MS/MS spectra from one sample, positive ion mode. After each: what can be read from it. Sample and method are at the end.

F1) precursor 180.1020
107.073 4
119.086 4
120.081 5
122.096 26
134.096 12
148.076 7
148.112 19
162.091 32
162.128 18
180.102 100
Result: C10H14NO2+; most likely C10H13NO2 as [M+H]+. No structure assigned. Elutes at 0.7 min.
Peak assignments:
- 107.073: C7H9N+•
- 119.086: C9H11+
- 120.081: C8H10N+
- 122.096: C8H12N+
- 134.096: C9H12N+
- 148.076: C9H10NO+
- 162.091: C10H12NO+
- 180.102: C10H14NO2+ (precursor)

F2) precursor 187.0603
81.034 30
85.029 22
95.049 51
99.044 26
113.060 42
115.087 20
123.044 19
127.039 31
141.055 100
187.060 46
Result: The ion is C8H11O5+. Elutes at 1.0 min.
Peak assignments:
- 81.034: C5H5O+
- 85.029: C4H5O2+
- 95.049: C6H7O+
- 99.044: C5H7O2+
- 113.060: C6H9O2+
- 123.044: C7H7O2+
- 127.039: C6H7O3+
- 141.055: C7H9O3+
- 187.060: C8H11O5+ (precursor)

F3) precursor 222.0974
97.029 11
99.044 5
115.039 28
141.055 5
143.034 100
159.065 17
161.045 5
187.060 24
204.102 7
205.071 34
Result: C8H16NO6+; most likely C8H12O6 as [M+NH4]+. No structure assigned. Elutes at 1.1 min.
Peak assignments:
- 97.029: C5H5O2+
- 99.044: C5H7O2+
- 115.039: C5H7O3+
- 141.055: C7H9O3+
- 143.034: C6H7O4+
- 159.065: C7H11O4+
- 161.045: C6H9O5+
- 187.060: C8H11O5+
- 205.071: C8H13O6+

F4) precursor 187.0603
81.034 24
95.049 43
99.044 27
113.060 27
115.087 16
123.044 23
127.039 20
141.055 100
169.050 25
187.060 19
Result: The ion is C8H11O5+. Elutes at 1.2 min.
Peak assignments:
- 81.034: C5H5O+
- 95.049: C6H7O+
- 99.044: C5H7O2+
- 113.060: C6H9O2+
- 123.044: C7H7O2+
- 127.039: C6H7O3+
- 141.055: C7H9O3+
- 169.050: C8H9O4+
- 187.060: C8H11O5+ (precursor)

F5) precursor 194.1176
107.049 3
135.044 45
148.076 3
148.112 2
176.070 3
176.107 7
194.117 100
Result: C11H16NO2+; most likely C11H15NO2 as [M+H]+. No structure assigned. Elutes at 1.0 min.
Peak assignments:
- 107.049: C7H7O+
- 135.044: C8H7O2+
- 148.076: C9H10NO+
- 148.112: C10H14N+
- 176.107: C11H14NO+
- 194.117: C11H16NO2+ (precursor)
Ranked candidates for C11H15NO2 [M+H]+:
- 2-phenyl-2-(propylamino)acetic acid, CCCNC(C(=O)O)c1ccccc1: 0.14
- 2-phenyl-2-(trimethylazaniumyl)acetate, C[N+](C)(C)C(C(=O)[O-])c1ccccc1: 0.07
- not listed: 0.79

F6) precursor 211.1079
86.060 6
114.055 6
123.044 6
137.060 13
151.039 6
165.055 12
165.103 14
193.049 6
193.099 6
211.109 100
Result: The ion is C10H15N2O3+. Elutes at 1.4 min.
Peak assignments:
- 86.060: C4H8NO+
- 114.055: C5H8NO2+
- 123.044: C7H7O2+
- 137.060: C8H9O2+
- 151.039: C8H7O3+
- 165.055: C9H9O3+
- 165.103: C9H13N2O+
- 211.109: C10H15N2O3+ (precursor)

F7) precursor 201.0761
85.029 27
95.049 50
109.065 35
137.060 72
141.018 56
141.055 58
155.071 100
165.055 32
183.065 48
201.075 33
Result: The ion is C9H13O5+. Elutes at 1.3 min.
Peak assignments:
- 85.029: C4H5O2+
- 95.049: C6H7O+
- 109.065: C7H9O+
- 137.060: C8H9O2+
- 141.018: C6H5O4+
- 141.055: C7H9O3+
- 155.071: C8H11O3+
- 165.055: C9H9O3+
- 183.065: C9H11O4+
- 201.075: C9H13O5+ (precursor)

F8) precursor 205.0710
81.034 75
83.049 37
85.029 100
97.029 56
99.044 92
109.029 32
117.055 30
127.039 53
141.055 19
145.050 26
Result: The ion is C8H13O6+. Elutes at 1.4 min.
Peak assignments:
- 81.034: C5H5O+
- 83.049: C5H7O+
- 85.029: C4H5O2+
- 97.029: C5H5O2+
- 99.044: C5H7O2+
- 109.029: C6H5O2+
- 117.055: C5H9O3+
- 127.039: C6H7O3+
- 141.055: C7H9O3+
- 145.050: C6H9O4+

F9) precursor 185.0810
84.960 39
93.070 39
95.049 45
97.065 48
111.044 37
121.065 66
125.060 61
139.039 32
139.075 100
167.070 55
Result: C9H13O4+; most likely C9H12O4 as [M+H]+. No structure assigned. Elutes at 1.2 min.
Peak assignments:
- 93.070: C7H9+
- 95.049: C6H7O+
- 97.065: C6H9O+
- 111.044: C6H7O2+
- 121.065: C8H9O+
- 125.060: C7H9O2+
- 139.039: C7H7O3+
- 139.075: C8H11O2+
- 167.070: C9H11O3+

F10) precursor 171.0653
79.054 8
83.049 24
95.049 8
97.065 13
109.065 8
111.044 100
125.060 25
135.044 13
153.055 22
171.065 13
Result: The ion is C8H11O4+. Elutes at 1.1 min.
Peak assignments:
- 79.054: C6H7+
- 83.049: C5H7O+
- 95.049: C6H7O+
- 97.065: C6H9O+
- 109.065: C7H9O+
- 111.044: C6H7O2+
- 125.060: C7H9O2+
- 135.044: C8H7O2+
- 153.055: C8H9O3+
- 171.065: C8H11O4+ (precursor)

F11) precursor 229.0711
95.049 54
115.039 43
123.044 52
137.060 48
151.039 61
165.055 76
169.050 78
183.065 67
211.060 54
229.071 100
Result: The ion is C10H13O6+. Elutes at 1.3 min.
Peak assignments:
- 95.049: C6H7O+
- 115.039: C5H7O3+
- 123.044: C7H7O2+
- 137.060: C8H9O2+
- 151.039: C8H7O3+
- 165.055: C9H9O3+
- 169.050: C8H9O4+
- 183.065: C9H11O4+
- 211.060: C10H11O5+
- 229.071: C10H13O6+ (precursor)

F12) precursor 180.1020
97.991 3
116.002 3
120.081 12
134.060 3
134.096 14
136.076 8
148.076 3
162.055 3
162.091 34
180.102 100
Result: C10H14NO2+; most likely C10H13NO2 as [M+H]+. No structure assigned. Elutes at 1.1 min.
Peak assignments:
- 120.081: C8H10N+
- 134.060: C8H8NO+
- 134.096: C9H12N+
- 136.076: C8H10NO+
- 148.076: C9H10NO+
- 162.091: C10H12NO+
- 180.102: C10H14NO2+ (precursor)

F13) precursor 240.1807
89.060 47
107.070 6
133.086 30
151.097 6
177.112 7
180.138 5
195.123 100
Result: C10H26NO5+; most likely C10H22O5 as [M+NH4]+. No structure assigned. Class: Organooxygen compounds. Elutes at 1.2 min.
Peak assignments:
- 89.060: C4H9O2+
- 107.070: C4H11O3+
- 151.097: C6H15O4+
- 177.112: C8H17O4+
- 195.123: C8H19O5+
Ranked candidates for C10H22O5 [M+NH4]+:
- 3,6,9,12-Tetraoxatetradecan-1-ol, CCOCCOCCOCCOCCO: 0.43
- not listed: 0.57

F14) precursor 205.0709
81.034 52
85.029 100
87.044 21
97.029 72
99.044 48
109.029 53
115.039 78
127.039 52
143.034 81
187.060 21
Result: The ion is C8H13O6+. Elutes at 1.1 min.
Peak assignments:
- 81.034: C5H5O+
- 85.029: C4H5O2+
- 87.044: C4H7O2+
- 97.029: C5H5O2+
- 99.044: C5H7O2+
- 109.029: C6H5O2+
- 115.039: C5H7O3+
- 127.039: C6H7O3+
- 143.034: C6H7O4+
- 187.060: C8H11O5+

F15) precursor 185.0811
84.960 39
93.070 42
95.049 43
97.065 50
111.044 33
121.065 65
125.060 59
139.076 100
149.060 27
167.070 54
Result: C9H13O4+; most likely C9H12O4 as [M+H]+. No structure assigned. Elutes at 1.4 min.
Peak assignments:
- 93.070: C7H9+
- 95.049: C6H7O+
- 97.065: C6H9O+
- 111.044: C6H7O2+
- 121.065: C8H9O+
- 125.060: C7H9O2+
- 139.076: C8H11O2+
- 149.060: C9H9O2+
- 167.070: C9H11O3+

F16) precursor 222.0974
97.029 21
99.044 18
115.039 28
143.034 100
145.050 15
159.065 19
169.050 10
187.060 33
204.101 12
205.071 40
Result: C8H16NO6+; most likely C8H12O6 as [M+NH4]+. No structure assigned. Elutes at 0.9 min.
Peak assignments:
- 97.029: C5H5O2+
- 99.044: C5H7O2+
- 115.039: C5H7O3+
- 143.034: C6H7O4+
- 145.050: C6H9O4+
- 159.065: C7H11O4+
- 169.050: C8H9O4+
- 187.060: C8H11O5+
- 205.071: C8H13O6+

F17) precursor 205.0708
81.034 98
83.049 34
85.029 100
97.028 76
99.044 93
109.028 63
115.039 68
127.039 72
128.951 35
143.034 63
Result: The ion is C8H13O6+. Elutes at 0.8 min.
Peak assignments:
- 81.034: C5H5O+
- 83.049: C5H7O+
- 85.029: C4H5O2+
- 97.028: C5H5O2+
- 99.044: C5H7O2+
- 109.028: C6H5O2+
- 115.039: C5H7O3+
- 127.039: C6H7O3+
- 143.034: C6H7O4+

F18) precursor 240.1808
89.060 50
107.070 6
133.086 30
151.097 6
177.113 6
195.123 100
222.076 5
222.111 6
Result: C10H26NO5+; most likely C10H22O5 as [M+NH4]+. No structure assigned. Class: Organooxygen compounds. Elutes at 1.1 min.
Peak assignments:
- 89.060: C4H9O2+
- 107.070: C4H11O3+
- 151.097: C6H15O4+
- 177.113: C8H17O4+
- 195.123: C8H19O5+
Ranked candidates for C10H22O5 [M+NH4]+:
- 3,6,9,12-Tetraoxatetradecan-1-ol, CCOCCOCCOCCOCCO: 0.43
- not listed: 0.57

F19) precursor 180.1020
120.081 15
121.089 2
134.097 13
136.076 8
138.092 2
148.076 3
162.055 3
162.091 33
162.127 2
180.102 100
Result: C10H14NO2+; most likely C10H13NO2 as [M+H]+. No structure assigned. Elutes at 1.2 min.
Peak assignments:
- 120.081: C8H10N+
- 134.097: C9H12N+
- 136.076: C8H10NO+
- 138.092: C8H12NO+
- 148.076: C9H10NO+
- 162.091: C10H12NO+
- 180.102: C10H14NO2+ (precursor)
Ranked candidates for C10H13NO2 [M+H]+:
- fusaric acid, CCCCc1ccc(C(=O)O)nc1: 0.20
- 3-(5-ethyl-2-pyridinyl)propanoic acid, CCc1ccc(CCC(=O)O)nc1: 0.04
- not listed: 0.76

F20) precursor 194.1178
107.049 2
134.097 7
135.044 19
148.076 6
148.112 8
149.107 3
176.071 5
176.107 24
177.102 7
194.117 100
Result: The ion is C11H16NO2+. Elutes at 1.4 min.
Peak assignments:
- 107.049: C7H7O+
- 134.097: C9H12N+
- 135.044: C8H7O2+
- 148.076: C9H10NO+
- 148.112: C10H14N+
- 176.107: C11H14NO+
- 194.117: C11H16NO2+ (precursor)

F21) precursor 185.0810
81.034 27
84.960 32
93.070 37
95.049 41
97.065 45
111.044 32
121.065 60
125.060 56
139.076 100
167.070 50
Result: C9H13O4+; most likely C9H12O4 as [M+H]+. No structure assigned. Elutes at 1.3 min.
Peak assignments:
- 81.034: C5H5O+
- 93.070: C7H9+
- 95.049: C6H7O+
- 97.065: C6H9O+
- 111.044: C6H7O2+
- 121.065: C8H9O+
- 125.060: C7H9O2+
- 139.076: C8H11O2+
- 167.070: C9H11O3+

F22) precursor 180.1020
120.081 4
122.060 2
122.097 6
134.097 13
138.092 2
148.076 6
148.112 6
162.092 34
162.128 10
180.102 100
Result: C10H14NO2+; most likely C10H13NO2 as [M+H]+. No structure assigned. Elutes at 0.8 min.
Peak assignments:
- 120.081: C8H10N+
- 122.060: C7H8NO+
- 122.097: C8H12N+
- 134.097: C9H12N+
- 138.092: C8H12NO+
- 148.076: C9H10NO+
- 162.092: C10H12NO+
- 180.102: C10H14NO2+ (precursor)
Ranked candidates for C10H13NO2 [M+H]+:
- fusaric acid, CCCCc1ccc(C(=O)O)nc1: 0.09
- 3-(5-ethyl-2-pyridinyl)propanoic acid, CCc1ccc(CCC(=O)O)nc1: 0.04
- not listed: 0.87

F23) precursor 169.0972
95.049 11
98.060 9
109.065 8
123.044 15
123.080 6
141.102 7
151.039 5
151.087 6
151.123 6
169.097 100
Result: The ion is C8H13N2O2+. Elutes at 1.2 min.
Peak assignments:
- 95.049: C6H7O+
- 98.060: C5H8NO+
- 109.065: C7H9O+
- 123.044: C7H7O2+
- 141.102: C7H13N2O+
- 151.087: C8H11N2O+
- 169.097: C8H13N2O2+ (precursor)
Ranked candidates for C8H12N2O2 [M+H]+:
- Cyclo(-Ala-Pro), CC1N=C(O)C2CCCN2C1=O: 0.23
- not listed: 0.77

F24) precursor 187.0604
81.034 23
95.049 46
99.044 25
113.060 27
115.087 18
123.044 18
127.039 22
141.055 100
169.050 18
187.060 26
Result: The ion is C8H11O5+. Elutes at 1.1 min.
Peak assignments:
- 81.034: C5H5O+
- 95.049: C6H7O+
- 99.044: C5H7O2+
- 113.060: C6H9O2+
- 123.044: C7H7O2+
- 127.039: C6H7O3+
- 141.055: C7H9O3+
- 169.050: C8H9O4+
- 187.060: C8H11O5+ (precursor)

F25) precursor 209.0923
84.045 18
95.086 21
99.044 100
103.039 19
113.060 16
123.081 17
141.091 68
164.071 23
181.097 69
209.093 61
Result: The ion is C10H13N2O3+. Elutes at 1.2 min.
Peak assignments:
- 84.045: C4H6NO+
- 95.086: C7H11+
- 99.044: C5H7O2+
- 103.039: C4H7O3+
- 113.060: C6H9O2+
- 141.091: C8H13O2+
- 164.071: C9H10NO2+
- 181.097: C9H13N2O2+
- 209.093: C10H13N2O3+ (precursor)

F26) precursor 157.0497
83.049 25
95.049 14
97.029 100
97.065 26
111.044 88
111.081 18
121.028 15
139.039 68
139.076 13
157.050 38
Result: The ion is C7H9O4+. Elutes at 1.2 min.
Peak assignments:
- 83.049: C5H7O+
- 95.049: C6H7O+
- 97.029: C5H5O2+
- 111.044: C6H7O2+
- 121.028: C7H5O2+
- 139.039: C7H7O3+
- 157.050: C7H9O4+ (precursor)

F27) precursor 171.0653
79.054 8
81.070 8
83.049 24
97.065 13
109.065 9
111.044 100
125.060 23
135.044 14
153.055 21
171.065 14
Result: The ion is C8H11O4+. Elutes at 1.0 min.
Peak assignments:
- 79.054: C6H7+
- 81.070: C6H9+
- 83.049: C5H7O+
- 97.065: C6H9O+
- 109.065: C7H9O+
- 111.044: C6H7O2+
- 125.060: C7H9O2+
- 135.044: C8H7O2+
- 153.055: C8H9O3+
- 171.065: C8H11O4+ (precursor)

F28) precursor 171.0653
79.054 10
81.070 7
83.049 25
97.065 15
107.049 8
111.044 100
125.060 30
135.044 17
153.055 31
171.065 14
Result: The ion is C8H11O4+. Elutes at 1.3 min.
Peak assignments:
- 79.054: C6H7+
- 81.070: C6H9+
- 83.049: C5H7O+
- 97.065: C6H9O+
- 107.049: C7H7O+
- 111.044: C6H7O2+
- 125.060: C7H9O2+
- 135.044: C8H7O2+
- 153.055: C8H9O3+
- 171.065: C8H11O4+ (precursor)

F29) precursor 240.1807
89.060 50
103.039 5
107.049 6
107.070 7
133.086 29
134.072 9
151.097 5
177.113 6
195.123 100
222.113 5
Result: C10H26NO5+; most likely C10H22O5 as [M+NH4]+. No structure assigned. Class: Organooxygen compounds. Elutes at 0.8 min.
Peak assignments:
- 89.060: C4H9O2+
- 103.039: C4H7O3+
- 107.049: C7H7O+
- 107.070: C4H11O3+
- 151.097: C6H15O4+
- 177.113: C8H17O4+
- 195.123: C8H19O5+
Ranked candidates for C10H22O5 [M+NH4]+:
- 3,6,9,12-Tetraoxatetradecan-1-ol, CCOCCOCCOCCOCCO: 0.43
- not listed: 0.57

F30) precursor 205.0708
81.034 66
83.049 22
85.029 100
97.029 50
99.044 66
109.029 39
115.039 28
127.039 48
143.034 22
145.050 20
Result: The ion is C8H13O6+. Elutes at 1.2 min.
Peak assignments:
- 81.034: C5H5O+
- 83.049: C5H7O+
- 85.029: C4H5O2+
- 97.029: C5H5O2+
- 99.044: C5H7O2+
- 109.029: C6H5O2+
- 115.039: C5H7O3+
- 127.039: C6H7O3+
- 143.034: C6H7O4+
- 145.050: C6H9O4+

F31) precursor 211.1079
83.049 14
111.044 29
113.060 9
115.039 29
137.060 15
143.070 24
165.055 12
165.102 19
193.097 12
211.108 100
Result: C10H15N2O3+; most likely C10H14N2O3 as [M+H]+. No structure assigned. Elutes at 1.1 min.
Peak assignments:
- 83.049: C5H7O+
- 111.044: C6H7O2+
- 113.060: C6H9O2+
- 115.039: C5H7O3+
- 137.060: C8H9O2+
- 143.070: C7H11O3+
- 165.055: C9H9O3+
- 165.102: C9H13N2O+
- 193.097: C10H13N2O2+
- 211.108: C10H15N2O3+ (precursor)

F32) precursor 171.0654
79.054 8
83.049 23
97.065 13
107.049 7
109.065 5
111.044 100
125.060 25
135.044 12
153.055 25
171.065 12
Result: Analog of Papyracillic acid A (C=C1C(C)C(C)(O)OC12OC(=O)C=C2OC); mass difference -56.0262, -C3H4O. Formula C8H10O4, [M+H]+. The scaffold is a hypothesis. Elutes at 1.4 min.
Peak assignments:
- 79.054: C6H7+
- 83.049: C5H7O+
- 97.065: C6H9O+
- 107.049: C7H7O+
- 109.065: C7H9O+
- 111.044: C6H7O2+
- 125.060: C7H9O2+
- 135.044: C8H7O2+
- 153.055: C8H9O3+
- 171.065: C8H11O4+ (precursor)

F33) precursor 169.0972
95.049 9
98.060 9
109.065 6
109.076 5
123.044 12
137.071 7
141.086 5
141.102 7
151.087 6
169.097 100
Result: The ion is C8H13N2O2+. Elutes at 1.1 min.
Peak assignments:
- 95.049: C6H7O+
- 98.060: C5H8NO+
- 109.065: C7H9O+
- 109.076: C6H9N2+
- 123.044: C7H7O2+
- 137.071: C7H9N2O+
- 141.102: C7H13N2O+
- 151.087: C8H11N2O+
- 169.097: C8H13N2O2+ (precursor)
Ranked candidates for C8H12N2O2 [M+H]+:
- Cyclo(-Ala-Pro), CC1N=C(O)C2CCCN2C1=O: 0.23
- not listed: 0.77

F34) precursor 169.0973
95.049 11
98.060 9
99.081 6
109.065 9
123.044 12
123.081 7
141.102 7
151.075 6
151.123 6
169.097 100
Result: The ion is C8H13N2O2+. Elutes at 1.3 min.
Peak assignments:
- 95.049: C6H7O+
- 98.060: C5H8NO+
- 99.081: C6H11O+
- 109.065: C7H9O+
- 123.044: C7H7O2+
- 141.102: C7H13N2O+
- 169.097: C8H13N2O2+ (precursor)

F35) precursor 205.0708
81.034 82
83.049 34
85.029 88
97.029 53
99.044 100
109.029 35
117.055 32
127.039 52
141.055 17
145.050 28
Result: The ion is C8H13O6+. Elutes at 1.3 min.
Peak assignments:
- 81.034: C5H5O+
- 83.049: C5H7O+
- 85.029: C4H5O2+
- 97.029: C5H5O2+
- 99.044: C5H7O2+
- 109.029: C6H5O2+
- 117.055: C5H9O3+
- 127.039: C6H7O3+
- 141.055: C7H9O3+
- 145.050: C6H9O4+

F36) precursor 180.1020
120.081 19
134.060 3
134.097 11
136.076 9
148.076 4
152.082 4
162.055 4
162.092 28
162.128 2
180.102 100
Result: C10H14NO2+; most likely C10H13NO2 as [M+H]+. No structure assigned. Elutes at 1.3 min.
Peak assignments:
- 120.081: C8H10N+
- 134.060: C8H8NO+
- 134.097: C9H12N+
- 136.076: C8H10NO+
- 148.076: C9H10NO+
- 162.092: C10H12NO+
- 180.102: C10H14NO2+ (precursor)
Ranked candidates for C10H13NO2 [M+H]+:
- fusaric acid, CCCCc1ccc(C(=O)O)nc1: 0.19
- 3-(5-ethyl-2-pyridinyl)propanoic acid, CCc1ccc(CCC(=O)O)nc1: 0.04
- not listed: 0.77

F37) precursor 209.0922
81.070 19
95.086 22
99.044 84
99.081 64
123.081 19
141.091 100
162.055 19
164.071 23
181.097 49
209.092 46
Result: The ion is C10H13N2O3+. Elutes at 1.0 min.
Peak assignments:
- 81.070: C6H9+
- 95.086: C7H11+
- 99.044: C5H7O2+
- 99.081: C6H11O+
- 141.091: C8H13O2+
- 162.055: C9H8NO2+
- 164.071: C9H10NO2+
- 181.097: C9H13N2O2+
- 209.092: C10H13N2O3+ (precursor)

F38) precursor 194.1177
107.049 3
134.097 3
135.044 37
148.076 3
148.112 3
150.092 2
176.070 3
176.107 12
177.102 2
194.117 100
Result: C11H16NO2+; most likely C11H15NO2 as [M+H]+. No structure assigned. Elutes at 1.1 min.
Peak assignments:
- 107.049: C7H7O+
- 134.097: C9H12N+
- 135.044: C8H7O2+
- 148.076: C9H10NO+
- 148.112: C10H14N+
- 150.092: C9H12NO+
- 176.107: C11H14NO+
- 194.117: C11H16NO2+ (precursor)
Ranked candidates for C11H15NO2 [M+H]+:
- 2-phenyl-2-(propylamino)acetic acid, CCCNC(C(=O)O)c1ccccc1: 0.13
- 2-phenyl-2-(trimethylazaniumyl)acetate, C[N+](C)(C)C(C(=O)[O-])c1ccccc1: 0.07
- not listed: 0.80

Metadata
Source given for the study: environmental samples
Instrument: Q Exactive
Material: aerosol filter extract
Data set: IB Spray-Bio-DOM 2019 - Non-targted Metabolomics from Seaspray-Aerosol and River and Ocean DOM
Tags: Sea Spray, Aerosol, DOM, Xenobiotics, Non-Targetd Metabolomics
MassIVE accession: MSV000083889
